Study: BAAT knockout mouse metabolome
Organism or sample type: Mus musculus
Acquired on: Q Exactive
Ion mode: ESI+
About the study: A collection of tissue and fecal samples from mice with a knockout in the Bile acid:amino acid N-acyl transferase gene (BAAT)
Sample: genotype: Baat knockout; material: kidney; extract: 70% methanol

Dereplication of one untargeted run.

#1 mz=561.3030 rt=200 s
strong (>30%): 70.065 [C4H8N+] 127.086 [C6H11N2O+] 155.081 [C7H11N2O2+] 407.228 [C20H31N4O5+]
medium (5-30%): 84.081 [C5H10N+] 98.060 [C5H8NO+] 116.070 [C5H10NO2+] 126.055 [C6H8NO2+] 195.113 [C10H15N2O2+] 213.123 [C10H17N2O3+] 252.134 [C12H18N3O3+] 310.174 349.186 [C17H25N4O4+] 561.301 [C27H41N6O7+ precursor]
weak (<5%): 72.081 86.096 88.039 110.071 115.915 129.102 [C6H13N2O+] 155.969 167.118 [C9H15N2O+] 224.139 266.857 309.232 343.830 372.672 470.978
What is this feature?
Ion C27H41N6O7+, likely [M+H]+ of C27H40N6O7; structure open. Likely class: Polypeptides.
Candidates for C27H40N6O7 [M+H]+, with the chance of each: NCC(=O)N1CCCC1C(=O)N1CCCC1C(=O)N1CCCC1C(=O)N1CCCC1C(=O)N1CCCC1C(=O)O (0.47); O=C(NCC(=O)N1CCCC1C(=O)N1CCCC1C(=O)N1CCCC1C(=O)N1CCCC1C(=O)O)C1CCCN1 (in silico) (0.03); something else (0.50)

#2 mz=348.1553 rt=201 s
strong (>30%): 156.081 [C11H10N+] 182.096 [C13H12N+] 200.071 [C12H10NO2+] 243.112 [C14H15N2O2+] 331.128 [C17H19N2O5+]
medium (5-30%): 70.065 [C4H8N+] 84.081 [C5H10N+] 85.028 [C4H5O2+] 86.096 [C5H12N+] 136.062 144.081 [C10H10N+] 151.076 [C9H11O2+] 158.060 [C10H8NO+] 170.097 [C12H12N+] 197.107 [C13H13N2+] 198.092 [C13H12NO+] 199.123 [C13H15N2+] 209.108 [C14H13N2+] 210.092 [C14H12NO+] 226.085 [C14H12NO2+] 245.128 [C14H17N2O2+] 275.138 [C15H19N2O3+] 285.123 [C16H17N2O3+] 285.158 289.116 302.149 [C16H20N3O3+] 303.170 348.154 [C17H22N3O5+ precursor]
Identity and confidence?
C17H22N3O5+ fits the precursor and fragments; [M+H]+ of C17H21N3O5. Structure not assigned.

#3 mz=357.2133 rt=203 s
strong (>30%): 70.065 [C4H8N+]
medium (5-30%): 84.081 [C5H10N+] 86.096 [C5H12N+] 127.086 [C6H11N2O+] 155.081 [C7H11N2O2+] 183.149 [C10H19N2O+] 244.128 [C10H18N3O4+] 268.166 357.215 [C16H29N4O5+ precursor]
weak (<5%): 76.081 117.909 118.076 129.102 181.983 211.145 [C11H19N2O2+] 232.182
Which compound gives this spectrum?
Ion C16H29N4O5+, likely [M+H]+ of C16H28N4O5; structure open. Likely class: Polypeptides.
Candidates for C16H28N4O5 [M+H]+, with the chance of each: CCC(C)C(N)C(=O)NCC(=O)N1CCCC1C(=O)NC(C)C(=O)O (in silico) (0.20); something else (0.80)

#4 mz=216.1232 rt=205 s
strong (>30%): 95.085 [C7H11+] 97.065 [C6H9O+] 99.080 [C6H11O+] 141.091 [C8H13O2+]
medium (5-30%): 55.054 [C4H7+] 67.054 [C5H7+] 69.070 71.049 [C4H7O+] 76.039 [C2H6NO2+] 81.070 [C6H9+] 91.068 95.049 [C6H7O+] 99.044 [C5H7O2+] 123.080 [C8H11O+] 192.879 216.123 [C10H18NO4+ precursor]
What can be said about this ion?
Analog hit: *N=CC(=O)O with * = one 8:1 acyl chain | [M+H]+ | delta +18.0106 | +H2O. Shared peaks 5, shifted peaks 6. That gives C10H18NO4+. The link is tentative.

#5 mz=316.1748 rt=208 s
strong (>30%): 85.028 [C4H5O2+] 316.175 [C15H26NO6+ precursor]
medium (5-30%): 60.081 [C3H10N+] 70.065 [C4H8N+] 81.070 [C6H9+] 109.065 [C7H9O+] 127.075 [C7H11O2+] 137.060 [C8H9O2+] 155.070 [C8H11O3+] 211.097 [C11H15O4+] 257.102 [C12H17O6+]
weak (<5%): 55.054 57.034 67.054 69.070 84.081 85.064 86.096 93.070 97.065 121.101 139.112 144.102 173.080 185.091 203.127 [C10H19O4+] 204.130 259.190
Annotation?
Level 3: CAR 8:2;O2 | C15H25NO6 | [M+H]+.

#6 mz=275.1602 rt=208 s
strong (>30%): 86.096 [C5H12N+] 162.076 [C6H12NO4+]
medium (5-30%): 84.044 [C4H6NO+] 102.055 [C4H8NO2+] 144.065 [C6H10NO3+] 212.071 275.160 [C12H23N2O5+ precursor]
weak (<5%): 60.969 83.877 209.148
Which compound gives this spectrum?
Ion C12H23N2O5+, likely [M+H]+ of C12H22N2O5; structure open. Likely class: Carboxylic acids and derivatives.
Candidates for C12H22N2O5 [M+H]+, with the chance of each: COC(=O)C(CCC(=O)O)NC(=O)C(N)CC(C)C (in silico) (0.11); something else (0.89)

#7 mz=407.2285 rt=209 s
strong (>30%): 84.081 [C5H10N+] 120.081 [C8H10N+] 407.228 [C20H31N4O5+ precursor]
medium (5-30%): 129.102 [C6H13N2O+] 130.086 [C6H12NO2+] 147.113 [C6H15N2O2+] 294.181 [C15H24N3O3+]
weak (<5%): 70.065 86.060 86.096 101.107 103.054 261.125 276.170 389.217
Which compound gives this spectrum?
Ion C20H31N4O5+, likely [M+H]+ of C20H30N4O5; structure open. Likely class: Polypeptides.
Candidates for C20H30N4O5 [M+H]+, with the chance of each: CC(=O)NC(C)C(=O)NC(Cc1ccccc1)C(=O)NC(CCCCN)C(=O)O (in silico) (0.22); something else (0.78)

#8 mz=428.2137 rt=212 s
strong (>30%): 72.081 [C4H10N+] 84.044 [C4H6NO+] 144.066 [C6H10NO3+] 161.092 [C6H13N2O3+]
medium (5-30%): 55.054 [C4H7+] 70.065 [C4H8N+] 86.096 [C5H12N+] 101.071 [C4H9N2O+] 129.102 [C6H13N2O+] 136.062 [C5H6N5+] 155.081 [C7H11N2O2+] 240.134 [C11H18N3O3+] 260.160 [C11H22N3O4+]
weak (<5%): 84.081 [C5H10N+] 101.019 107.981 116.070 127.086 [C6H11N2O+] 169.061 [C7H9N2O3+] 173.092 243.134 268.131 268.163
Annotation?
Ion C18H30N5O7+, likely [M+H]+ of C18H29N5O7; structure open.
Candidates for C18H29N5O7 [M+H]+, with the chance of each: COC(=O)C(CCC(N)=O)NC(=O)C(NC(=O)CNC(=O)C1CCC(=O)N1)C(C)C (in silico) (0.21); something else (0.79)

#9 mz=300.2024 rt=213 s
strong (>30%): 70.065 89.060 [C4H9O2+] 133.086 [C6H13O3+] 283.175 [C12H27O7+]
medium (5-30%): 86.096 177.112 187.107
weak (<5%): 63.038 87.044 91.067 139.075 144.151 144.920 211.144 221.140 239.148
Identity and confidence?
Composition C12H30NO7+; not identified further. Likely class: Organooxygen compounds.

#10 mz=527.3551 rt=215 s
strong (>30%): 70.065 [C4H8N+] 84.081 [C5H10N+] 129.102 [C6H13N2O+] 141.102 [C7H13N2O+] 527.354 [C25H47N6O6+ precursor]
medium (5-30%): 86.096 [C5H12N+] 147.113 [C6H15N2O2+] 169.097 [C8H13N2O2+] 183.149 [C10H19N2O+] 229.154 [C11H21N2O3+] 246.181 [C11H24N3O3+] 282.180 [C14H24N3O3+] 410.275 [C20H36N5O4+]
weak (<5%): 69.070 72.081 98.060 101.107 126.055 130.086 211.144 242.186 246.205 264.171 339.238 359.264 428.286 456.318 509.341
Best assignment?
Ion C25H47N6O6+, likely [M+H]+ of C25H46N6O6; structure open. Likely class: Polypeptides.
Candidates for C25H46N6O6 [M+H]+, with the chance of each: CCC(C)C(NC(=O)C1CCCN1C(=O)C(C)N)C(=O)NC(CCCCN)C(=O)NC(C(=O)O)C(C)C (in silico) (0.16); something else (0.84)

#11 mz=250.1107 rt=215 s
strong (>30%): 122.027 [C3H8NO2S+] 164.037 [C5H10NO3S+]
medium (5-30%): 69.070 [C5H9+] 76.021 [C2H6NS+] 105.000 [C3H5O2S+] 118.032 [C4H8NOS+] 146.027 [C5H8NO2S+]
weak (<5%): 58.995 86.990
What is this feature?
Ion C10H20NO4S+, likely [M+H]+ of C10H19NO4S; structure open. Likely class: Carboxylic acids and derivatives.
Candidates for C10H19NO4S [M+H]+, with the chance of each: N-acetylfelinine*, CC(=O)NC(CSC(C)(C)CCO)C(=O)O (0.17); CC(=O)NC(CSCCC(C)(C)O)C(=O)O (0.04); something else (0.79)

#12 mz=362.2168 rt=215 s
strong (>30%): 85.028 [C4H5O2+] 95.085 [C7H11+] 137.096 [C9H13O+] 165.091 [C10H13O2+] 362.216 [C17H32NO7+ precursor]
medium (5-30%): 60.081 [C3H10N+] 67.054 [C5H7+] 70.065 [C4H8N+] 81.070 [C6H9+] 84.081 [C5H10N+] 109.101 [C8H13+] 139.075 [C8H11O2+] 144.102 [C7H14NO2+] 155.106 [C9H15O2+] 201.112 [C10H17O4+] 239.128
weak (<5%): 55.054 57.034 69.033 72.081 [C4H10N+] 93.070 [C7H9+] 95.049 116.071 120.081 127.075 183.102 [C10H15O3+] 255.754 285.133
Annotation?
Lipid CAR 10:1;O3 (C17H31NO7, [M+H]+); chains and positions are not fixed.

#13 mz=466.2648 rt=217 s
strong (>30%): 269.174 [C15H25O4+]
medium (5-30%): 69.033 [C4H5O+] 70.065 81.070 [C6H9+] 85.028 [C4H5O2+] 93.070 [C7H9+] 95.085 [C7H11+] 107.085 [C8H11+] 119.085 [C9H11+] 133.101 [C10H13+] 173.132 [C13H17+] 179.106 [C11H15O2+] 233.153 [C15H21O2+] 251.164 [C15H23O3+]
weak (<5%): 84.081 105.070 [C8H9+] 109.101 [C8H13+] 110.071 131.085 135.080 [C9H11O+] 145.101 151.112 [C10H15O+] 159.117 [C12H15+] 191.142 [C13H19O+] 193.122 [C12H17O2+] 203.143 [C14H19O+] 205.158 215.143 [C15H19O+]
Identity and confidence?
Composition C21H40NO10+; not identified further. Likely class: Prenol lipids.

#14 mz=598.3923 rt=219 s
strong (>30%): 70.065 [C4H8N+] 84.081 [C5H10N+] 86.096 [C5H12N+] 129.102 [C6H13N2O+]
medium (5-30%): 72.081 [C4H10N+] 84.044 [C4H6NO+] 102.055 [C4H8NO2+] 141.102 [C7H13N2O+] 169.097 [C8H13N2O2+] 183.150 [C10H19N2O+] 317.220 598.393 [C28H52N7O7+ precursor]
weak (<5%): 56.025 98.060 156.902 171.993 248.820 339.238 361.743 394.206 509.341 585.736
Identity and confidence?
Ion C28H52N7O7+, likely [M+H]+ of C28H51N7O7; structure open. Likely class: Polypeptides.

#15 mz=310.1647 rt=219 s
strong (>30%): 85.028 [C4H5O2+] 310.165 [C16H24NO5+ precursor]
medium (5-30%): 60.081 [C3H10N+] 120.080 [C8H10N+] 121.065 [C8H9O+] 251.091 [C13H15O5+]
weak (<5%): 84.044 84.081 121.028 121.084 129.068 130.051 140.139 144.065 162.076 171.011 179.144 197.044 223.265 234.891 250.037 274.090
Which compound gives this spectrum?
Composition C16H24NO5+; not identified further.

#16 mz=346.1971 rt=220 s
strong (>30%): 86.096 [C5H12N+]
medium (5-30%): 69.070 [C5H9+] 72.081 [C4H10N+] 118.086 [C5H12NO2+] 201.123 [C9H17N2O3+] 229.118 [C10H17N2O4+] 233.113 [C9H17N2O5+]
weak (<5%): 55.054 70.065 77.939 86.963 88.039 [C3H6NO2+] 99.129 127.087 133.877 134.082 143.118 152.070 158.045 183.112 187.107 [C8H15N2O3+] 215.102
Annotation?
Ion C15H28N3O6+, likely [M+H]+ of C15H27N3O6; structure open. Likely class: Polypeptides.
Candidates for C15H27N3O6 [M+H]+, with the chance of each: Ile-Asp-Val, CCC(C)C(N)C(=O)NC(CC(=O)O)C(=O)NC(C(=O)O)C(C)C (0.48); Leu-Asp-Val, CC(C)CC(N)C(=O)NC(CC(=O)O)C(=O)NC(C(=O)O)C(C)C (0.17); something else (0.35)

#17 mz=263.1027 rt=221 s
strong (>30%): 130.065 [C9H8N+] 157.076 [C10H9N2+] 158.060 [C10H8NO+] 175.087 [C10H11N2O+]
medium (5-30%): 132.044 [C8H6NO+] 203.081 [C11H11N2O2+] 217.096 [C12H13N2O2+] 221.092 [C11H13N2O3+] 245.092 [C13H13N2O3+] 263.102 [C13H15N2O4+ precursor]
weak (<5%): 63.900 86.079 94.064
What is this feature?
Ion C13H15N2O4+, likely [M+H]+ of C13H14N2O4; structure open. Likely class: Indoles and derivatives.
Candidates for C13H14N2O4 [M+H]+, with the chance of each: CC(=O)N1C(C(=O)O)CC2(O)c3ccccc3NC12 (0.40); 2-acetamido-3-(2-oxo-1,3-dihydroindol-3-yl)propanoic acid, CC(=O)NC(CC1C(=O)Nc2ccccc21)C(=O)O (0.16); something else (0.44)

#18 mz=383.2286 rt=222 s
strong (>30%): 70.065 [C4H8N+] 127.086 [C6H11N2O+] 155.081 [C7H11N2O2+]
medium (5-30%): 229.153 [C11H21N2O3+] 383.229 [C18H31N4O5+ precursor]
weak (<5%): 77.893 110.071 125.096 145.062 171.101 [C9H15O3+] 229.136 252.134
Annotation?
Ion C18H31N4O5+, likely [M+H]+ of C18H30N4O5; structure open. Likely class: Polypeptides.
Candidates for C18H30N4O5 [M+H]+, with the chance of each: CC(C)CC(NC(=O)C1CCCN1C(=O)C1CCCN1C(=O)CN)C(=O)O (in silico) (0.10); CCC(C)C(NC(=O)C1CCCN1C(=O)C1CCCN1C(=O)CN)C(=O)O (in silico) (0.06); something else (0.84)

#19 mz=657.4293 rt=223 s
strong (>30%): 70.065 [C4H8N+] 72.081 [C4H10N+] 84.081 [C5H10N+] 129.102 [C6H13N2O+] 657.428 [C30H57N8O8+ precursor]
medium (5-30%): 84.044 [C4H6NO+] 86.096 [C5H12N+] 110.071 [C5H8N3+] 143.118 [C7H15N2O+] 171.113 [C8H15N2O2+] 197.164 200.139 [C9H18N3O2+] 210.160 [C11H20N3O+] 281.196 299.208 [C14H27N4O3+] 469.312 [C22H41N6O5+] 511.360 [C25H47N6O5+] 582.398
weak (<5%): 98.060 [C5H8NO+] 155.118 183.149 [C10H19N2O+] 256.167 283.707 314.002 327.202 370.242 470.504 627.631
What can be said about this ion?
Ion C30H57N8O8+, likely [M+H]+ of C30H56N8O8; structure open. Likely class: Carboxylic acids and derivatives.

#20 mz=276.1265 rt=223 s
strong (>30%): 93.070 [C7H9+] 117.070 [C9H9+] 121.065 [C8H9O+] 135.080 [C9H11O+] 163.075 [C10H11O2+] 181.086 [C10H13O3+] 199.096 [C10H15O4+] 259.099 [C12H19O4S+]
medium (5-30%): 55.018 [C3H3O+] 79.054 [C6H7+] 95.049 [C6H7O+] 107.049 [C7H7O+] 107.085 [C8H11+] 145.064 [C10H9O+] 153.091 [C9H13O2+] 276.126 [C12H22NO4S+ precursor]
weak (<5%): 51.015 67.054 81.033 85.028 91.062 91.068 127.039 137.059 [C8H9O2+] 153.037 213.057 241.087 264.874
What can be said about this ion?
Ion C12H22NO4S+, likely [M+NH4]+ of C12H18O4S; structure open.
